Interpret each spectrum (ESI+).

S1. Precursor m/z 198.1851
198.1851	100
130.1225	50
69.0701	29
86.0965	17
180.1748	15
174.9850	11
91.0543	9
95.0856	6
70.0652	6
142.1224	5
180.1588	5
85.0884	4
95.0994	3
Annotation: Ion C12H24NO+, likely [M+H]+ of C12H23NO; structure open. Retention time: 190 s.
Annotated peaks: 69.0701: C5H9+; 70.0652: C4H8N+; 86.0965: C5H12N+; 91.0543: C7H7+; 95.0856: C7H11+; 130.1225: C7H16NO+ loss of C5H8; 142.1224: C8H16NO+ loss of C4H8; 180.1748: C12H22N+ loss of H2O; 198.1851: C12H24NO+ (precursor)

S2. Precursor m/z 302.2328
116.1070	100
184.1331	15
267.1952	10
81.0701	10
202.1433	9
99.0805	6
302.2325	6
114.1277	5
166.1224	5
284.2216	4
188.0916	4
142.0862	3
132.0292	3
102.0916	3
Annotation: The ion is C16H32NO4+. Retention time: 211 s.
Annotated peaks: 81.0701: C6H9+; 99.0805: C6H11O+; 114.1277: C7H16N+; 116.1070: C6H14NO+; 166.1224: C10H16NO+; 184.1331: C10H18NO2+; 202.1433: C10H20NO3+; 267.1952: C16H27O3+ loss of H2O + NH3; 284.2216: C16H30NO3+ loss of H2O; 302.2325: C16H32NO4+ (precursor)

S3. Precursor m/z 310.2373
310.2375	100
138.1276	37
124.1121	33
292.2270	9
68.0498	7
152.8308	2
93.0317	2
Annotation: The ion is C18H32NO3+. Retention time: 215 s.
Candidates for C18H31NO3 [M+H]+, with the chance of each: 8% CCCC1C(CC)C(=O)C(CC)(C(=O)OCC)C2CCCN12; 5% COC1CCC(CC(=O)N2CCC3(O)CCCCC3C2)CC1; 87% none of these
Annotated peaks: 68.0498: C4H6N+; 124.1121: C8H14N+; 138.1276: C9H16N+; 292.2270: C18H30NO2+ loss of H2O; 310.2375: C18H32NO3+ (precursor)

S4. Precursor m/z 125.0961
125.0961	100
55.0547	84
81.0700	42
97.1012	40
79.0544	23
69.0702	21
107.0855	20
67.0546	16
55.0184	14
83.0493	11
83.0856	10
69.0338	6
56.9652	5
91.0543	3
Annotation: The ion is C8H13O+. Retention time: 195 s.
Annotated peaks: 55.0184: C3H3O+ loss of C5H10; 55.0547: C4H7+ loss of C4H6O; 67.0546: C5H7+ loss of C3H6O; 69.0338: C4H5O+ loss of C4H8; 69.0702: C5H9+ loss of C3H4O; 79.0544: C6H7+ loss of C2H6O; 81.0700: C6H9+ loss of C2H4O; 83.0493: C5H7O+ loss of C3H6; 83.0856: C6H11+ loss of C2H2O; 91.0543: C7H7+ loss of CH6O; 97.1012: C7H13+ loss of CO; 107.0855: C8H11+ loss of H2O; 125.0961: C8H13O+ (precursor)

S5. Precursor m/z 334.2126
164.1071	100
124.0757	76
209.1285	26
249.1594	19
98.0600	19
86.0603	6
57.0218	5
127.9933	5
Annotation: Ion C18H28N3O3+, likely [M+H]+ of C18H27N3O3; structure open. Retention time: 170 s.
Candidates for C18H27N3O3 [M+H]+, with the chance of each: 7% O=C1CCCN1C=CCC(CCN1CCCC1=O)N1CCCC1=O (in silico); 3% O=C1CCCN1C1CC(N2CCCC2=O)CC(N2CCCC2=O)C1 (in silico); 90% none of these
Annotated peaks: 86.0603: C4H8NO+; 98.0600: C5H8NO+; 124.0757: C7H10NO+; 164.1071: C10H14NO+; 209.1285: C11H17N2O2+; 249.1594: C14H21N2O2+ loss of C4H7NO

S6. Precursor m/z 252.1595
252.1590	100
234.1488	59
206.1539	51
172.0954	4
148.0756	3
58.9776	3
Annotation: Ion C14H22NO3+, likely [M+H]+ of C14H21NO3; structure open. Retention time: 184 s.
Candidates for C14H21NO3 [M+H]+, with the chance of each: 11% CCCCN1CCC2C=CCC(C(=O)O)C2C1=O; 4% CCN1C(=O)C2C3CC4C(OC1(C(C)C)C42)C3O; 3% 8-(5-hydroxy-6-methyl-2-pyridinyl)octanoic acid, Cc1nc(CCCCCCCC(=O)O)ccc1O; 82% none of these
Annotated peaks: 148.0756: C9H10NO+; 206.1539: C13H20NO+ loss of CH2O2; 234.1488: C14H20NO2+ loss of H2O; 252.1590: C14H22NO3+ (precursor)

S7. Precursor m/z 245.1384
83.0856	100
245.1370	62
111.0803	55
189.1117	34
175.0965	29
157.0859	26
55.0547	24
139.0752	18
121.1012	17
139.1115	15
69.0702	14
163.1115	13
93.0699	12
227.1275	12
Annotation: Ion C12H21O5+, likely [M+H]+ of C12H20O5; structure open. Retention time: 204 s.
Annotated peaks: 55.0547: C4H7+; 69.0702: C5H9+; 83.0856: C6H11+; 93.0699: C7H9+; 111.0803: C7H11O+; 139.0752: C8H11O2+; 139.1115: C9H15O+; 157.0859: C8H13O3+ loss of C4H8O2; 163.1115: C11H15O+ loss of CH6O4; 175.0965: C8H15O4+ loss of C4H6O; 189.1117: C9H17O4+ loss of C3H4O; 227.1275: C12H19O4+ loss of H2O; 245.1370: C12H21O5+ (precursor)

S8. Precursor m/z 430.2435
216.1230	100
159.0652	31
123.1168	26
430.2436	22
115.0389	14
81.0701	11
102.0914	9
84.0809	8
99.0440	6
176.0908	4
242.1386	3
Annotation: The ion is C21H36NO8+. Likely class: Carboxylic acids and derivatives. Retention time: 187 s.
Annotated peaks: 81.0701: C6H9+; 84.0809: C5H10N+; 99.0440: C5H7O2+; 102.0914: C5H12NO+; 115.0389: C5H7O3+; 123.1168: C9H15+; 159.0652: C7H11O4+; 216.1230: C10H18NO4+; 430.2436: C21H36NO8+ (precursor)

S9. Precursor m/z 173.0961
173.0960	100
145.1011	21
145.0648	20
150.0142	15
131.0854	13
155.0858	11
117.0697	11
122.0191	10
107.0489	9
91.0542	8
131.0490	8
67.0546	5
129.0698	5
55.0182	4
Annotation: The ion is C12H13O+. Retention time: 203 s.
Candidates for C12H14O2 [M+H-H2O]+, with the chance of each: 7% Ligustilide, CCCC=C1OC(=O)C2=C1CCC=C2; 4% 1-(2-methyl-1-benzofuran-3-yl)propan-1-ol, CCC(O)c1c(C)oc2ccccc12; 4% 6,7,8,9-tetrahydro-5aH-dibenzofuran-9a-ol, OC12CCCCC1Oc1ccccc12; 85% none of these
Annotated peaks: 55.0182: C3H3O+; 67.0546: C5H7+; 91.0542: C7H7+ loss of C5H6O; 107.0489: C7H7O+ loss of C5H6; 117.0697: C9H9+ loss of C3H4O; 129.0698: C10H9+ loss of C2H4O; 131.0490: C9H7O+ loss of C3H6; 131.0854: C10H11+ loss of C2H2O; 145.0648: C10H9O+ loss of C2H4; 145.1011: C11H13+ loss of CO; 155.0858: C12H11+ loss of H2O; 173.0960: C12H13O+ (precursor)

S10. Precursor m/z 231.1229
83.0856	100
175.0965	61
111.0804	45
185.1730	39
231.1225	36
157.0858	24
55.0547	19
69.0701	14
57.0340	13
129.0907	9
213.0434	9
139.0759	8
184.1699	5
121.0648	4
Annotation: The ion is C11H19O5+. Retention time: 161 s.
Candidates for C11H18O5 [M+H]+, with the chance of each: 24% 8-(oxiran-2-ylmethoxy)-8-oxooctanoic acid, O=C(O)CCCCCCC(=O)OCC1CO1; 3% O=C1CCCCCCC(=O)OC(CO)CO1 (in silico); 73% none of these
Annotated peaks: 55.0547: C4H7+; 57.0340: C3H5O+; 69.0701: C5H9+; 83.0856: C6H11+; 111.0804: C7H11O+; 121.0648: C8H9O+; 129.0907: C7H13O2+; 139.0759: C8H11O2+ loss of C3H8O3; 157.0858: C8H13O3+ loss of C3H6O2; 175.0965: C8H15O4+ loss of C3H4O; 231.1225: C11H19O5+ (precursor)

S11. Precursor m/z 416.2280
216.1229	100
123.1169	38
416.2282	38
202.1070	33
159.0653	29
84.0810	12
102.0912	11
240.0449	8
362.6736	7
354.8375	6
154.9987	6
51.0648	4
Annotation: Ion C20H34NO8+, likely [M+H]+ of C20H33NO8; structure open. Retention time: 160 s.
Candidates for C20H33NO8 [M+H]+, with the chance of each: 17% COC(=O)CCC(=O)OCCN1C(C)(C)CC(OC(=O)CCC(=O)O)CC1(C)C (in silico); 83% none of these
Annotated peaks: 84.0810: C5H10N+; 102.0912: C5H12NO+; 123.1169: C9H15+; 159.0653: C7H11O4+; 202.1070: C9H16NO4+; 216.1229: C10H18NO4+; 416.2282: C20H34NO8+ (precursor)

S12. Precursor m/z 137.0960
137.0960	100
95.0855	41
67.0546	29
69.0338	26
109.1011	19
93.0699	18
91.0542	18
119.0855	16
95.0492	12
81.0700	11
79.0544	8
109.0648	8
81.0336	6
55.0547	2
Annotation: The ion is C9H13O+. Retention time: 215 s.
Annotated peaks: 55.0547: C4H7+ loss of C5H6O; 67.0546: C5H7+ loss of C4H6O; 69.0338: C4H5O+ loss of C5H8; 79.0544: C6H7+ loss of C3H6O; 81.0336: C5H5O+ loss of C4H8; 81.0700: C6H9+ loss of C3H4O; 91.0542: C7H7+ loss of C2H6O; 93.0699: C7H9+ loss of C2H4O; 95.0492: C6H7O+ loss of C3H6; 95.0855: C7H11+ loss of C2H2O; 109.0648: C7H9O+ loss of C2H4; 109.1011: C8H13+ loss of CO; 119.0855: C9H11+ loss of H2O; 137.0960: C9H13O+ (precursor)

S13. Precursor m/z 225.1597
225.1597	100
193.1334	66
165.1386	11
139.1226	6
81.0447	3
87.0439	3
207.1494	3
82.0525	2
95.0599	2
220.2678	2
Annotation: The ion is C12H21N2O2+. Retention time: 170 s.
Annotated peaks: 81.0447: C4H5N2+; 87.0439: C4H7O2+; 139.1226: C8H15N2+ loss of C4H6O2; 165.1386: C10H17N2+ loss of C2H4O2; 193.1334: C11H17N2O+ loss of CH4O; 207.1494: C12H19N2O+ loss of H2O; 225.1597: C12H21N2O2+ (precursor)

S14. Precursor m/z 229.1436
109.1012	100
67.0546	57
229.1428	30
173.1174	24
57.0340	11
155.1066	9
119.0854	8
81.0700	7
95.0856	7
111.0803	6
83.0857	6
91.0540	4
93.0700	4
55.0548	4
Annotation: Ion C12H21O4+, likely [M+H]+ of C12H20O4; structure open. Retention time: 195 s.
Annotated peaks: 57.0340: C3H5O+; 67.0546: C5H7+; 81.0700: C6H9+; 83.0857: C6H11+; 91.0540: C7H7+; 93.0700: C7H9+; 95.0856: C7H11+; 109.1012: C8H13+; 111.0803: C7H11O+; 119.0854: C9H11+; 155.1066: C9H15O2+ loss of C3H6O2; 173.1174: C9H17O3+ loss of C3H4O; 229.1428: C12H21O4+ (precursor)

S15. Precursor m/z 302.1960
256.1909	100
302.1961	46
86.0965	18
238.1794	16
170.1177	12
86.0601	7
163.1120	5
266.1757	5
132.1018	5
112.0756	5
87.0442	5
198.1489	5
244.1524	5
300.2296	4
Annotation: Ion C15H28NO5+, likely [M+H]+ of C15H27NO5; structure open. Retention time: 160 s.
Annotated peaks: 86.0601: C4H8NO+; 86.0965: C5H12N+; 87.0442: C4H7O2+; 112.0756: C6H10NO+; 132.1018: C6H14NO2+; 163.1120: C11H15O+; 170.1177: C9H16NO2+; 198.1489: C11H20NO2+; 238.1794: C14H24NO2+ loss of CH2O2 + H2O; 256.1909: C14H26NO3+ loss of CH2O2; 266.1757: C15H24NO3+ loss of 2 H2O; 302.1961: C15H28NO5+ (precursor)

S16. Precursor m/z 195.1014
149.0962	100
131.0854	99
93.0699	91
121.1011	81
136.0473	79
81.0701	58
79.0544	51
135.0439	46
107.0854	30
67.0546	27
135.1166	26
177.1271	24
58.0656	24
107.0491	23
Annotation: The ion is C11H15O3+. Retention time: 206 s.
Annotated peaks: 67.0546: C5H7+; 79.0544: C6H7+; 81.0701: C6H9+; 93.0699: C7H9+; 107.0491: C7H7O+ loss of C4H8O2; 107.0854: C8H11+ loss of C3H4O3; 131.0854: C10H11+ loss of CH2O2 + H2O; 135.0439: C8H7O2+ loss of C3H8O; 149.0962: C10H13O+ loss of CH2O2

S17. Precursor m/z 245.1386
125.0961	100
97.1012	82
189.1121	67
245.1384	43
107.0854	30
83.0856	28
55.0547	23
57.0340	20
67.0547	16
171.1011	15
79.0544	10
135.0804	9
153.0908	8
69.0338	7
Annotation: Level 3: related to the [M+H]+ ion of Diethyl 2-methyl-3-oxosuccinate, CCOC(=O)C(=O)C(C)C(=O)OCC, with +C3H6 (+42.0470 Da). Formula C12H20O5, [M+H]+. The link is tentative. Retention time: 181 s.
Annotated peaks: 55.0547: C4H7+; 57.0340: C3H5O+; 67.0547: C5H7+; 69.0338: C4H5O+; 79.0544: C6H7+; 83.0856: C6H11+; 97.1012: C7H13+; 107.0854: C8H11+; 125.0961: C8H13O+; 135.0804: C9H11O+; 153.0908: C9H13O2+ loss of C3H8O3; 171.1011: C9H15O3+ loss of C3H6O2; 189.1121: C9H17O4+ loss of C3H4O; 245.1384: C12H21O5+ (precursor)

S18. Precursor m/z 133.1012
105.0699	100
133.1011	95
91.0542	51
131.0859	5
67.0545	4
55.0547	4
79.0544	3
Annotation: The ion is C10H13+. Retention time: 193 s.
Annotated peaks: 67.0545: C5H7+ loss of C5H6; 91.0542: C7H7+ loss of C3H6; 105.0699: C8H9+ loss of C2H4

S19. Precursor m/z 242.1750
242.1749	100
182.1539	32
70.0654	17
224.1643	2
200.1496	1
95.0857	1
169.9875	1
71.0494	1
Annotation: Ion C13H24NO3+, likely [M+H]+ of C13H23NO3; structure open. Retention time: 205 s.
Annotated peaks: 70.0654: C4H8N+; 182.1539: C11H20NO+ loss of C2H4O2; 224.1643: C13H22NO2+ loss of H2O; 242.1749: C13H24NO3+ (precursor)

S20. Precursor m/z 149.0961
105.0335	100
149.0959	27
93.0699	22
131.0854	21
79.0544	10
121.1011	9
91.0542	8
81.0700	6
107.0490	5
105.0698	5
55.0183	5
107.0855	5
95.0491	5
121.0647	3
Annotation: The ion is C10H13O+. Retention time: 205 s.
Annotated peaks: 55.0183: C3H3O+ loss of C7H10; 79.0544: C6H7+ loss of C4H6O; 81.0700: C6H9+ loss of C4H4O; 91.0542: C7H7+ loss of C3H6O; 93.0699: C7H9+ loss of C3H4O; 95.0491: C6H7O+ loss of C4H6; 105.0335: C7H5O+ loss of C3H8; 105.0698: C8H9+ loss of C2H4O; 107.0490: C7H7O+ loss of C3H6; 107.0855: C8H11+ loss of C2H2O; 131.0854: C10H11+ loss of H2O; 149.0959: C10H13O+ (precursor)

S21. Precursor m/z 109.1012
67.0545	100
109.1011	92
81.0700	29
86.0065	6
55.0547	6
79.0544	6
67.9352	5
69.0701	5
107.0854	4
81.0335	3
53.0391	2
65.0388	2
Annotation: The ion is C8H13+. Retention time: 209 s.
Annotated peaks: 55.0547: C4H7+ loss of C4H6; 67.0545: C5H7+ loss of C3H6; 69.0701: C5H9+ loss of C3H4; 79.0544: C6H7+ loss of C2H6; 81.0700: C6H9+ loss of C2H4; 109.1011: C8H13+ (precursor)

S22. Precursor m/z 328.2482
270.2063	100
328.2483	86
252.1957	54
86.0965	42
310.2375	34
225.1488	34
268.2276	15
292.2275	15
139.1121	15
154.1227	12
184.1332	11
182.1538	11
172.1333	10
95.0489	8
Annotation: Ion C18H34NO4+, likely [M+H]+ of C18H33NO4; structure open. Retention time: 207 s.
Annotated peaks: 86.0965: C5H12N+; 95.0489: C6H7O+; 139.1121: C9H15O+; 154.1227: C9H16NO+; 172.1333: C9H18NO2+; 182.1538: C11H20NO+; 184.1332: C10H18NO2+; 225.1488: C13H21O3+; 252.1957: C15H26NO2+ loss of C3H8O2; 268.2276: C16H30NO2+ loss of C2H4O2; 270.2063: C15H28NO3+ loss of C3H6O; 292.2275: C18H30NO2+ loss of 2 H2O; 310.2375: C18H32NO3+ loss of H2O; 328.2483: C18H34NO4+ (precursor)

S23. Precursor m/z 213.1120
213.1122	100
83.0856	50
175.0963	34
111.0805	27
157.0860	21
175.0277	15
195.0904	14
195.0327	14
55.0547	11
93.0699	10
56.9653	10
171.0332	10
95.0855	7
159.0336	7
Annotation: The ion is C11H17O4+. Retention time: 163 s.
Candidates for C11H16O4 [M+H]+, with the chance of each: 44% 8-oxo-8-prop-2-ynoxyoctanoic acid, C#CCOC(=O)CCCCCCC(=O)O; 56% none of these
Annotated peaks: 55.0547: C4H7+; 83.0856: C6H11+; 93.0699: C7H9+; 95.0855: C7H11+; 111.0805: C7H11O+; 157.0860: C8H13O3+ loss of C3H4O; 175.0963: C8H15O4+ loss of C3H2; 213.1122: C11H17O4+ (precursor)

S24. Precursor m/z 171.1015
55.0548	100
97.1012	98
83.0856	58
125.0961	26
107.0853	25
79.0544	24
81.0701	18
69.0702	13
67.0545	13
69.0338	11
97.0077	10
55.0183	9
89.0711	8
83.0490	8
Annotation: The ion is C9H15O3+. Likely class: Lactones. Retention time: 197 s.
Annotated peaks: 55.0183: C3H3O+; 55.0548: C4H7+; 67.0545: C5H7+; 69.0338: C4H5O+; 69.0702: C5H9+; 79.0544: C6H7+ loss of C3H8O3; 81.0701: C6H9+ loss of C3H6O3; 83.0490: C5H7O+ loss of C4H8O2; 83.0856: C6H11+ loss of C3H4O3; 97.1012: C7H13+ loss of C2H2O3; 107.0853: C8H11+ loss of CH2O2 + H2O; 125.0961: C8H13O+ loss of CH2O2

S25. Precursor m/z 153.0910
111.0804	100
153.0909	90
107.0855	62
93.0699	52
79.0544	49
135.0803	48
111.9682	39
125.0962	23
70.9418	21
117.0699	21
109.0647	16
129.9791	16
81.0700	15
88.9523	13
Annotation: The ion is C9H13O2+. Retention time: 198 s.
Annotated peaks: 79.0544: C6H7+ loss of C3H6O2; 81.0700: C6H9+ loss of C3H4O2; 93.0699: C7H9+ loss of C2H4O2; 107.0855: C8H11+ loss of CH2O2; 109.0647: C7H9O+ loss of C2H4O; 111.0804: C7H11O+ loss of C2H2O; 117.0699: C9H9+ loss of 2 H2O; 125.0962: C8H13O+ loss of CO; 135.0803: C9H11O+ loss of H2O; 153.0909: C9H13O2+ (precursor)

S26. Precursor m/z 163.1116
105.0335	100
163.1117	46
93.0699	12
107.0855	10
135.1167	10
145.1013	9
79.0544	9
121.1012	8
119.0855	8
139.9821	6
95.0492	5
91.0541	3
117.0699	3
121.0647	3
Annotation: The ion is C11H15O+. Retention time: 203 s.
Annotated peaks: 79.0544: C6H7+ loss of C5H8O; 93.0699: C7H9+ loss of C4H6O; 95.0492: C6H7O+ loss of C5H8; 105.0335: C7H5O+ loss of C4H10; 107.0855: C8H11+ loss of C3H4O; 119.0855: C9H11+ loss of C2H4O; 145.1013: C11H13+ loss of H2O; 163.1117: C11H15O+ (precursor)

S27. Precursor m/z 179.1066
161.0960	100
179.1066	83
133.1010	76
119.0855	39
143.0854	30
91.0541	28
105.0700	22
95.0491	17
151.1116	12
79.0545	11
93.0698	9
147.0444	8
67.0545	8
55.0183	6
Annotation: Ion C11H15O2+, likely [M+H]+ of C11H14O2; structure open. Retention time: 193 s.
Annotated peaks: 55.0183: C3H3O+; 67.0545: C5H7+; 79.0545: C6H7+; 91.0541: C7H7+ loss of C4H8O2; 93.0698: C7H9+ loss of C4H6O2; 95.0491: C6H7O+ loss of C5H8O; 105.0700: C8H9+ loss of C3H6O2; 119.0855: C9H11+ loss of C2H4O2; 143.0854: C11H11+ loss of 2 H2O; 151.1116: C10H15O+ loss of CO; 161.0960: C11H13O+ loss of H2O; 179.1066: C11H15O2+ (precursor)

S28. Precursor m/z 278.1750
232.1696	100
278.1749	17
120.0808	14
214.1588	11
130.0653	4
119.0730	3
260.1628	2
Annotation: Ion C16H24NO3+, likely [M+H]+ of C16H23NO3; structure open. Likely class: Carboxylic acids and derivatives. Retention time: 216 s.
Candidates for C16H23NO3 [M+H]+, with the chance of each: 18% CCCCCC(=O)CNC(Cc1ccccc1)C(=O)O (in silico); 82% none of these
Annotated peaks: 120.0808: C8H10N+; 214.1588: C15H20N+ loss of CH2O2 + H2O; 232.1696: C15H22NO+ loss of CH2O2; 278.1749: C16H24NO3+ (precursor)

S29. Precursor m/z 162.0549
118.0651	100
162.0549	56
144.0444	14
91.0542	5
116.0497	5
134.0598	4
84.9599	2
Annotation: Putatively Indole-3-carboxylic acid (C9H7NO2, [M+H]+): O=C(O)c1c[nH]c2ccccc12. Class: Organoheterocyclic compounds > Indoles and derivatives. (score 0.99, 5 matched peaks). Retention time: 179 s.
Annotated peaks: 91.0542: C7H7+ loss of C2HNO2; 116.0497: C8H6N+ loss of CH2O2; 118.0651: C8H8N+ loss of CO2; 134.0598: C8H8NO+ loss of CO; 144.0444: C9H6NO+ loss of H2O; 162.0549: C9H8NO2+ (precursor)

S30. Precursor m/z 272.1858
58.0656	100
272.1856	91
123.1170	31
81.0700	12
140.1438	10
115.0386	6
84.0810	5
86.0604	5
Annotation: The ion is C14H26NO4+. Likely class: Fatty Acyls. Retention time: 133 s.
Annotated peaks: 58.0656: C3H8N+; 81.0700: C6H9+; 84.0810: C5H10N+; 86.0604: C4H8NO+; 115.0386: C5H7O3+; 123.1170: C9H15+; 140.1438: C9H18N+; 272.1856: C14H26NO4+ (precursor)

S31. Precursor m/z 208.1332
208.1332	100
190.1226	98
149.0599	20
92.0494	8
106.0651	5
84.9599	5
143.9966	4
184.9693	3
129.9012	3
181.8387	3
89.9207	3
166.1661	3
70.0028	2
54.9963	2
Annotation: The ion is C12H18NO2+. Retention time: 131 s.
Annotated peaks: 92.0494: C6H6N+; 106.0651: C7H8N+; 149.0599: C9H9O2+ loss of C3H9N; 190.1226: C12H16NO+ loss of H2O; 208.1332: C12H18NO2+ (precursor)

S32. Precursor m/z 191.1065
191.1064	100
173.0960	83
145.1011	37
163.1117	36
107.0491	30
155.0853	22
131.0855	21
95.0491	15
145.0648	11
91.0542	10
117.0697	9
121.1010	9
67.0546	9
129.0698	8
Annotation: The ion is C12H15O2+. Retention time: 201 s.
Candidates, with the chance of each: 9% CCC=Cc1oc(O)c2c1CCC=C2 as [M+H]+; 5% O=C1CC2CCC(=O)C2CC=CCCO1 as [M+H-H2O]+; 4% O=C(O)CCCCCCC1=CC=CC1=O as [M+H-H2O]+ (in silico); 82% none of these
Annotated peaks: 67.0546: C5H7+; 91.0542: C7H7+; 95.0491: C6H7O+ loss of C6H8O; 107.0491: C7H7O+ loss of C5H8O; 117.0697: C9H9+ loss of C3H6O2; 129.0698: C10H9+ loss of C2H6O2; 131.0855: C10H11+ loss of C2H4O2; 145.0648: C10H9O+ loss of C2H6O; 145.1011: C11H13+ loss of CH2O2; 155.0853: C12H11+ loss of 2 H2O; 163.1117: C11H15O+ loss of CO; 173.0960: C12H13O+ loss of H2O; 191.1064: C12H15O2+ (precursor)

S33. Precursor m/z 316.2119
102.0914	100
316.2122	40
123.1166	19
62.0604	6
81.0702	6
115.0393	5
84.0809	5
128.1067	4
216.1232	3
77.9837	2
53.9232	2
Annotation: Ion C16H30NO5+, likely [M+H]+ of C16H29NO5; structure open. Likely class: Fatty Acyls. Retention time: 115 s.
Candidates for C16H29NO5 [M+H]+, with the chance of each: 11% COC(=O)CCC(=O)OCCN1C(C)(C)CC(O)CC1(C)C; 3% CC1(C)CC(OC(=O)CCCC(=O)O)CC(C)(C)N1CCO (in silico); 3% COC(=O)CCC(=O)OC1CC(C)(C)N(CCO)C(C)(C)C1 (in silico); 83% none of these
Annotated peaks: 62.0604: C2H8NO+; 81.0702: C6H9+; 84.0809: C5H10N+; 102.0914: C5H12NO+; 115.0393: C5H7O3+; 123.1166: C9H15+; 316.2122: C16H30NO5+ (precursor)

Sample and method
Source given for the study: environmental samples
Acquired on: Q Exactive
Study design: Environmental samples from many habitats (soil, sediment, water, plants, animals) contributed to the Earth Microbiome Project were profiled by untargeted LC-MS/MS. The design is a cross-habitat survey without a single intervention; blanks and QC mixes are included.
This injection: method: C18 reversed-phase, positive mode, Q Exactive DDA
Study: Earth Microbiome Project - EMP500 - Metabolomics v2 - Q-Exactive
